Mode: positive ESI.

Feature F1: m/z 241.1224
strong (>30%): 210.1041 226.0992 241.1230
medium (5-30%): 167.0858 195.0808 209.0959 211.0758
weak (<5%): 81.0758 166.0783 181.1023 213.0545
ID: The ion is C16H17O2+. Estimated probability 0.99. It comes off at 2.3 min.

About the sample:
Acquired on: Q Exactive
Material: NIH natural products library pooled plates 8, 10, 18, 20, 28
Run type: standard
Method: ddMS2 collision energy 45 eV with in-source fragmentation
Project: IIN - Benchmarking dataset - NIH Natural Products - Dilutions and in-source fragmentation experiments
